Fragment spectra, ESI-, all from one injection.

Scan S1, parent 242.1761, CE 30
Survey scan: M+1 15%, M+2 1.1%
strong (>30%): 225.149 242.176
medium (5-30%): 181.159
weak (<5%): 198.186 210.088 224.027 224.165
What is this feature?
C13H24NO3-; most likely C13H25NO3 as [M-H]-. No structure assigned. Likely class: Fatty Acyls. Confidence 1.00. Eluted at 1.4 min.
Peak formulas, by exact mass: 242.176 C13H24NO3- (precursor) | 225.149 C13H21O3- (loss of NH3) | 224.165 C13H22NO2- (loss of H2O) | 198.186 C12H24NO- (loss of CO2) | 181.159 C12H21O- (loss of CH3NO2)
Possible structures for C13H25NO3 [M-H]- (probability): 13-amino-13-oxotridecanoic acid, NC(=O)CCCCCCCCCCCC(=O)O (in silico): 17% | not listed: 83%

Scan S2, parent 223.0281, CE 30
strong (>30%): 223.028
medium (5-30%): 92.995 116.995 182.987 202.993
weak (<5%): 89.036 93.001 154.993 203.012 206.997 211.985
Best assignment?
Unknown. Eluted at 1.4 min.

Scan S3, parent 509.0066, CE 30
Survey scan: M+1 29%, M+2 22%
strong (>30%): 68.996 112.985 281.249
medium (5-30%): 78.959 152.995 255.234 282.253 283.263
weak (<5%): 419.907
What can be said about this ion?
No confident match or formula. Eluted at 1.5 min.

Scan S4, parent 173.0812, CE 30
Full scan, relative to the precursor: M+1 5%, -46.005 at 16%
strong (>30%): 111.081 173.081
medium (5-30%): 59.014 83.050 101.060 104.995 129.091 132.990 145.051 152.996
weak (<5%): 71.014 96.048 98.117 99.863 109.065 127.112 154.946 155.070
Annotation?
The ion is C8H13O4-. Likely class: Fatty Acyls. Confidence 1.00. Eluted at 1.5 min.
Peak formulas, by exact mass: 173.081 C8H13O4- (precursor) | 145.051 C6H9O4- (loss of C2H4) | 129.091 C7H13O2- (loss of CO2) | 111.081 C7H11O- (loss of CH2O3) | 109.065 C7H9O- (loss of CH2O2 + H2O) | 101.060 C5H9O2- (loss of C3H4O2) | 83.050 C5H7O- (loss of C3H6O3) | 59.014 C2H3O2-

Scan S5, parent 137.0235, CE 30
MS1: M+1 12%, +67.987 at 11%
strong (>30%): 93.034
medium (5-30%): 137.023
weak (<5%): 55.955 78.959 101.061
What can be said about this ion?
C7H5O3-; most likely C7H6O3 as [M-H]-. No structure assigned. Confidence 0.91. Eluted at 1.5 min.
Peak formulas, by exact mass: 137.023 C7H5O3- (precursor) | 93.034 C6H5O- (loss of CO2)
Possible structures for C7H6O3 [M-H]- (probability): Salicylic acid, O=C(O)c1ccccc1O: 32% | 4-Hydroxybenzoic acid, O=C(O)c1ccc(O)cc1: 3% | not listed: 65%

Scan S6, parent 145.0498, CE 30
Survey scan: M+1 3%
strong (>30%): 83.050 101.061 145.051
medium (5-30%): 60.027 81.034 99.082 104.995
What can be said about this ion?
The ion is C6H9O4-. Likely class: Fatty Acyls. Confidence 1.00. Eluted at 1.5 min.
Peak formulas, by exact mass: 145.051 C6H9O4- (precursor) | 101.061 C5H9O2- (loss of CO2) | 83.050 C5H7O- (loss of CH2O3) | 81.034 C5H5O- (loss of CH2O2 + H2O)

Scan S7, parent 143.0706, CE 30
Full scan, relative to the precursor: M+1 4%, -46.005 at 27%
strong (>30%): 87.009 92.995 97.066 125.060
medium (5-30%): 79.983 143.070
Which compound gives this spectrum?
The ion is C7H11O3-. Confidence 1.00. Eluted at 1.6 min.
Peak formulas, by exact mass: 143.070 C7H11O3- (precursor) | 125.060 C7H9O2- (loss of H2O) | 97.066 C6H9O- (loss of CH2O2) | 87.009 C3H3O3- (loss of C4H8)

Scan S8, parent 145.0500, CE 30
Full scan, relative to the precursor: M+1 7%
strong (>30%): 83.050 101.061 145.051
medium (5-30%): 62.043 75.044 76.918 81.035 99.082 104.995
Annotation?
The ion is C6H9O4-. Likely class: Fatty Acyls. Confidence 1.00. Eluted at 1.6 min.
Peak formulas, by exact mass: 145.051 C6H9O4- (precursor) | 101.061 C5H9O2- (loss of CO2) | 83.050 C5H7O- (loss of CH2O3) | 81.035 C5H5O- (loss of CH2O2 + H2O) | 75.044 C3H7O2- (loss of C3H2O2)

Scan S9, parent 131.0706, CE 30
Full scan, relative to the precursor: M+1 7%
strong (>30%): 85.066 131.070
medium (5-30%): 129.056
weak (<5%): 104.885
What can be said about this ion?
The ion is C6H11O3-. Confidence 1.00. Eluted at 1.7 min.
Peak formulas, by exact mass: 131.070 C6H11O3- (precursor) | 85.066 C5H9O- (loss of CH2O2)

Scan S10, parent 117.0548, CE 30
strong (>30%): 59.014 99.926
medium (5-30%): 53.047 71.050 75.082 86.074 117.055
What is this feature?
The ion is C5H9O3-. Confidence 0.99. Eluted at 1.7 min.
Peak formulas, by exact mass: 117.055 C5H9O3- (precursor) | 71.050 C4H7O- (loss of CH2O2) | 59.014 C2H3O2- (loss of C3H6O)

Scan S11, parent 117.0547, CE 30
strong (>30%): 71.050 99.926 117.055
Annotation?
The ion is C5H9O3-. Likely class: Fatty Acyls. Confidence 1.00. Eluted at 1.8 min.
Peak formulas, by exact mass: 117.055 C5H9O3- (precursor) | 71.050 C4H7O- (loss of CH2O2)

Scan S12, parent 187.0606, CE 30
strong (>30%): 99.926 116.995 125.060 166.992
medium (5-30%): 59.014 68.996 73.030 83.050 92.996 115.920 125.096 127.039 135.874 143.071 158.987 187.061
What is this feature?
The ion is C8H11O5-. Confidence 0.91. Eluted at 1.8 min.
Peak formulas, by exact mass: 187.061 C8H11O5- (precursor) | 143.071 C7H11O3- (loss of CO2) | 127.039 C6H7O3- (loss of C2H4O2) | 125.060 C7H9O2- (loss of CH2O3) | 83.050 C5H7O- | 73.030 C3H5O2- | 59.014 C2H3O2-

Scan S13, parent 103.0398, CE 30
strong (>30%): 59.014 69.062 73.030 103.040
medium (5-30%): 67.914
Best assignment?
The ion is C4H7O3-. Confidence 0.97. Eluted at 1.8 min.
Peak formulas, by exact mass: 103.040 C4H7O3- (precursor) | 73.030 C3H5O2- (loss of CH2O) | 59.014 C2H3O2- (loss of C2H4O)

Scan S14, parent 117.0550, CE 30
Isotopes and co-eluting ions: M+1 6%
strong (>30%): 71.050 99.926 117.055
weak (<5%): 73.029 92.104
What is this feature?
The ion is C5H9O3-. Confidence 0.99. Eluted at 1.8 min.
Peak formulas, by exact mass: 117.055 C5H9O3- (precursor) | 71.050 C4H7O- (loss of CH2O2)

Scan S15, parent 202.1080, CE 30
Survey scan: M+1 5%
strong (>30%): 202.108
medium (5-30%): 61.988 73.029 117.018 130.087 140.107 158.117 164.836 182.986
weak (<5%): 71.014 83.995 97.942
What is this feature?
The ion is C9H16NO4-. Likely class: Carboxylic acids and derivatives. Confidence 1.00. Eluted at 1.9 min.
Peak formulas, by exact mass: 202.108 C9H16NO4- (precursor) | 158.117 C8H16NO2- (loss of CO2) | 140.107 C8H14NO- (loss of CH2O3) | 130.087 C6H12NO2- (loss of C3H4O2) | 117.018 C4H5O4- (loss of C5H11N) | 73.029 C3H5O2- | 71.014 C3H3O2-

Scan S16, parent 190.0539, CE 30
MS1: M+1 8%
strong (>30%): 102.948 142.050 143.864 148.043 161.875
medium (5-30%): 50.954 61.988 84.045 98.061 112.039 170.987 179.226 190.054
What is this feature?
The ion is C7H12NO3S-. Likely class: Carboxylic acids and derivatives. Confidence 1.00. Eluted at 2.1 min.
Peak formulas, by exact mass: 190.054 C7H12NO3S- (precursor) | 148.043 C5H10NO2S- (loss of C2H2O) | 142.050 C6H8NO3- (loss of CH4S) | 112.039 C5H6NO2- (loss of C2H6OS) | 98.061 C5H8NO- (loss of C2H4O2S) | 84.045 C4H6NO-

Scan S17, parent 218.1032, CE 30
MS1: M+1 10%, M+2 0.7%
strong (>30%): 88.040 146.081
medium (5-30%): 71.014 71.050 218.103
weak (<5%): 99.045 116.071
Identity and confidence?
[M-H]-, C9H17NO5, CC(C)(CO)C(O)C(=O)NCCC(=O)O, pantothenic acid [level 2]. (Organic oxygen compounds / Organooxygen compounds). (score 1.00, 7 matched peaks). Eluted at 2.1 min.
Peak formulas, by exact mass: 218.103 C9H16NO5- (precursor) | 146.081 C6H12NO3- (*NC(=O)C(O)C(C)(C)CO) | 116.071 C5H10NO2- | 99.045 C5H7O2- | 88.040 C3H6NO2- | 71.050 C4H7O- (*C(C)(C)CO) | 71.014 C3H3O2-

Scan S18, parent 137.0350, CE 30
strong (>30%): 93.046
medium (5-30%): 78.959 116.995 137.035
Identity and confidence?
The ion is C6H5N2O2-. Confidence 0.92. Eluted at 2.1 min.
Peak formulas, by exact mass: 137.035 C6H5N2O2- (precursor) | 93.046 C5H5N2- (loss of CO2)

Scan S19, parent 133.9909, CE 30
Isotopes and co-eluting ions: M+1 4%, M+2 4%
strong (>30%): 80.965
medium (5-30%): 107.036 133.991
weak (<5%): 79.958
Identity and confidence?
C3H4NO3S-; most likely C3H5NO3S as [M-H]-. No structure assigned. Confidence 0.92. Eluted at 2.2 min.
Peak formulas, by exact mass: 133.991 C3H4NO3S- (precursor) | 80.965 HO3S- (loss of C3H3N)
Possible structures for C3H5NO3S [M-H]- (probability): 2-cyanoethanesulfonic acid, N#CCCS(=O)(=O)O: 20% | not listed: 80%

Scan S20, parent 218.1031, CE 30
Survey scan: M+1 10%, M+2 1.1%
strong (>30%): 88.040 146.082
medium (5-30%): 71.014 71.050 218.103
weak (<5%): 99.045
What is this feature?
Level 2: pantothenic acid | C9H17NO5 | [M-H]- | CC(C)(CO)C(O)C(=O)NCCC(=O)O. Eluted at 2.3 min.
Peak formulas, by exact mass: 218.103 C9H16NO5- (precursor) | 146.082 C6H12NO3- (*NC(=O)C(O)C(C)(C)CO) | 99.045 C5H7O2- | 88.040 C3H6NO2- | 71.050 C4H7O- (*C(C)(C)CO) | 71.014 C3H3O2-

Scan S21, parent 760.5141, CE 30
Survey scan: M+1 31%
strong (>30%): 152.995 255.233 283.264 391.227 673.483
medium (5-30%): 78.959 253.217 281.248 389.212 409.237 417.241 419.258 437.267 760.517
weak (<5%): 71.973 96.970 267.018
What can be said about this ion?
Lipid: PS 34:1 (C40H76NO10P, [M-H]-). Only the total of carbons and double bonds is known. Eluted at 2.4 min.
Peak formulas, by exact mass: 760.517 C40H75NO10P- (precursor) | 437.267 C21H42O7P- | 419.258 C21H40O6P- | 283.264 C18H35O2- | 281.248 C18H33O2- | 255.233 C16H31O2- | 253.217 C16H29O2- | 152.995 C3H6O5P- | 96.970 H2O4P- | 78.959 O3P-

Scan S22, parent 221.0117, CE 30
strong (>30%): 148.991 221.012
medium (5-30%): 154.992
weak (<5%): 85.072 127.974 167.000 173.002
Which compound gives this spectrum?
No confident match or formula. Eluted at 2.5 min.

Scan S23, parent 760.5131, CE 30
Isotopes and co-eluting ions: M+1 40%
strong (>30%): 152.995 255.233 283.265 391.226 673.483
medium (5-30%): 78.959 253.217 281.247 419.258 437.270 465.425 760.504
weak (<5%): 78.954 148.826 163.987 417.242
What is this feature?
PS 34:1, C40H76NO10P, [M-H]-; phosphatidylserine by its class-specific fragments. Eluted at 2.6 min.
Peak formulas, by exact mass: 760.504 C40H75NO10P- (precursor) | 419.258 C21H40O6P- | 283.265 C18H35O2- | 281.247 C18H33O2- | 255.233 C16H31O2- | 253.217 C16H29O2- | 152.995 C3H6O5P- | 78.959 O3P-

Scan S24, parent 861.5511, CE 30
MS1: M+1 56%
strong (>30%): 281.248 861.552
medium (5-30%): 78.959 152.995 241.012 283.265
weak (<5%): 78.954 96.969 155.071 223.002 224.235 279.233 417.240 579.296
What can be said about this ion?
Lipid: PI 18:1_18:1 (C45H83O13P, [M-H]-). Eluted at 2.6 min.
Peak formulas, by exact mass: 861.552 C45H82O13P- (precursor) | 283.265 C18H35O2- | 281.248 C18H33O2- | 279.233 C18H31O2- | 155.071 C8H11O3- | 152.995 C3H6O5P- | 96.969 H2O4P- | 78.959 O3P-

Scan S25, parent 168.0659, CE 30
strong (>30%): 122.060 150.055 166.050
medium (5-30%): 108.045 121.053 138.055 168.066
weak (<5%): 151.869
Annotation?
Level 2: pyridoxine | C8H11NO3 | [M-H]- | Cc1ncc(CO)c(CO)c1O. Class: Organoheterocyclic compounds > Pyridines and derivatives. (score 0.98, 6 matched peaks). Eluted at 2.7 min.
Peak formulas, by exact mass: 168.066 C8H10NO3- (precursor) | 150.055 C8H8NO2- (loss of H2O) | 138.055 C7H8NO2- (loss of CH2O) | 122.060 C7H8NO- (loss of CH2O2) | 108.045 C6H6NO- (loss of C2H4O2)

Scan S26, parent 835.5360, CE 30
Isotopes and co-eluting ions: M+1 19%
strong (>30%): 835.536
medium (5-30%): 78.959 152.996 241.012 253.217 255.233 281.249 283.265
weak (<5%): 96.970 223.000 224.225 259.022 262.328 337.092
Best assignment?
[M-H]- of PI 34:1, C43H81O13P (rule-based lipid annotation). Sum composition; the individual chains are not resolved. Eluted at 2.7 min.
Peak formulas, by exact mass: 835.536 C43H80O13P- (precursor) | 283.265 C18H35O2- | 281.249 C18H33O2- | 255.233 C16H31O2- | 253.217 C16H29O2- | 223.000 C6H8O7P- | 152.996 C3H6O5P- | 96.970 H2O4P- | 78.959 O3P-

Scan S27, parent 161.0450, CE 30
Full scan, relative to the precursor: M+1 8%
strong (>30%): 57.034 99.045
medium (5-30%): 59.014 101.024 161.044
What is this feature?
The ion is C6H9O5-. Confidence 0.91. Eluted at 2.7 min.
Peak formulas, by exact mass: 161.044 C6H9O5- (precursor) | 101.024 C4H5O3- (loss of C2H4O2) | 99.045 C5H7O2- (loss of CH2O3) | 59.014 C2H3O2- | 57.034 C3H5O-

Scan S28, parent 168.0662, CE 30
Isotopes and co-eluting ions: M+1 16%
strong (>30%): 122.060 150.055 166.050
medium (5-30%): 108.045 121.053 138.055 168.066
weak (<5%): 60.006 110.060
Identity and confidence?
C8H11NO3, seen as [M-H]-. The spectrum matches pyridoxine, c1(O)c(C)ncc(CO)c1CO (MSI level 2). No standard was run, so an isomer is possible. Belongs to Organoheterocyclic compounds > Pyridines and derivatives. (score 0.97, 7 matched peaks). Eluted at 2.7 min.
Peak formulas, by exact mass: 168.066 C8H10NO3- (precursor) | 150.055 C8H8NO2- (loss of H2O) | 138.055 C7H8NO2- (loss of CH2O) | 122.060 C7H8NO- (loss of CH2O2) | 110.060 C6H8NO- (loss of C2H2O2) | 108.045 C6H6NO- (loss of C2H4O2)

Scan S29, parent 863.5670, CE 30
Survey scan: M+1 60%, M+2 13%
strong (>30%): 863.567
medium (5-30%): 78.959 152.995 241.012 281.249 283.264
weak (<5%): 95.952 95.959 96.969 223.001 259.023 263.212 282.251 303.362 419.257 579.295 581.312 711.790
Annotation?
phosphatidylinositol; PI 18:0_18:1; C45H85O13P; [M-H]-. Eluted at 2.7 min.
Peak formulas, by exact mass: 863.567 C45H84O13P- (precursor) | 283.264 C18H35O2- | 281.249 C18H33O2- | 152.995 C3H6O5P- | 96.969 H2O4P- | 78.959 O3P-

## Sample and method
Mass spectrometer: Thermo Q Exactive HF hybrid Orbitrap
Sample: run type: pooled QC; material: HEK cells; chromatography: HILIC; XBridge BEH Amide (100 x 2.1mm,2.5um)
Study: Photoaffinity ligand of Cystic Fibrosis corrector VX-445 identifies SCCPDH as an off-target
